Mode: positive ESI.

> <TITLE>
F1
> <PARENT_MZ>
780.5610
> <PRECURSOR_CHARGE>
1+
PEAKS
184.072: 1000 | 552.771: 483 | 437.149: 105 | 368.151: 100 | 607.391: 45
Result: Lipid: PC 36:5 (C44H78NO8P, [M+H]+). RT 9.3 min.
Annotated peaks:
  368.151 C21H22NO5+
  184.072 C5H15NO4P+

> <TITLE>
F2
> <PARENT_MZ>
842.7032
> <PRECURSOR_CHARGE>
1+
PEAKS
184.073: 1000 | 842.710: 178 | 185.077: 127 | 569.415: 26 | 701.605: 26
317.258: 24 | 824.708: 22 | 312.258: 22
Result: Precursor ion composition C49H97NO7P+; no structure assigned. RT 7.2 min.
Annotated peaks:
  184.073 C5H15NO4P+

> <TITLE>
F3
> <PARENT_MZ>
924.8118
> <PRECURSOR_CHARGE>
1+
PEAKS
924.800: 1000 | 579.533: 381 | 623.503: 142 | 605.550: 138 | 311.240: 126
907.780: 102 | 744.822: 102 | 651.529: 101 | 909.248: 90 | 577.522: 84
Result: Ion formula C59H106NO6+; adduct and structure open. (p = 0.99). RT 8.0 min.
Annotated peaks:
  924.800 C59H106NO6+ precursor
  623.503 C41H67O4+
  605.550 C39H73O4+
  579.533 C37H71O4+

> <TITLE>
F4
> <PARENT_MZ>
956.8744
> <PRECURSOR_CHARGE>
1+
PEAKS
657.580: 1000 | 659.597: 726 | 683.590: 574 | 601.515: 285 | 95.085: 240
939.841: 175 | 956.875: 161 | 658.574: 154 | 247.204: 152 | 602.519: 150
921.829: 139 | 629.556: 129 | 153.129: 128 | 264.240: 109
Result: Level 3: TG 58:4 | C61H110O6 | [M+NH4]+. RT 8.2 min.
Annotated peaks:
  939.841 C61H111O6+ (loss of NH3)
  921.829 C61H109O5+ (loss of H2O + NH3)
  659.597 C43H79O4+
  658.574 C42H76NO4+
  657.580 C43H77O4+
  601.515 C39H69O4+
  247.204 C17H27O+
  95.085 C7H11+

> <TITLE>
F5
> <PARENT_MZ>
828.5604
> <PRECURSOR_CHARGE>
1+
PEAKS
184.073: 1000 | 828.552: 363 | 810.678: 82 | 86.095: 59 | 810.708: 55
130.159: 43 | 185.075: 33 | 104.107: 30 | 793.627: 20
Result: phosphatidylcholine; PC 40:9; C48H78NO8P; [M+H]+. Sum composition; the individual chains are not resolved. RT 7.3 min.
Annotated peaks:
  828.552 C48H79NO8P+ precursor
  184.073 C5H15NO4P+
  130.159 C8H20N+

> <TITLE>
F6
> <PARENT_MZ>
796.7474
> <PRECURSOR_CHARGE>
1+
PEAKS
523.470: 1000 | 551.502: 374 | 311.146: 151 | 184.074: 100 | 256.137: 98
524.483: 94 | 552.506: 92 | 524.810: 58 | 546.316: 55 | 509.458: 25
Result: Level 3: TG 46:0 | C49H94O6 | [M+NH4]+. RT 9.7 min.
Annotated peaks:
  551.502 C35H67O4+
  523.470 C33H63O4+

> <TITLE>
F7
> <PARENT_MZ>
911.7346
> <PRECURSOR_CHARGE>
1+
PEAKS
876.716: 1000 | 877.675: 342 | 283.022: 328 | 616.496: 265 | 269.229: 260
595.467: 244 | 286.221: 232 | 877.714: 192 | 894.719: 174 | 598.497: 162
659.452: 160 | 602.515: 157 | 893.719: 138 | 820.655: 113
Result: Unassigned. RT 7.1 min.

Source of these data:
Mass spectrometer: 6560 Q-TOF LC/MS
Study design: Untargeted LC-HRMS lipidomics platform applied to zebrafish liver tissue.
Run type: pooled QC
Dataset: Lipidomics of zebrafish liver tissues
Keywords: lipidomics
MassIVE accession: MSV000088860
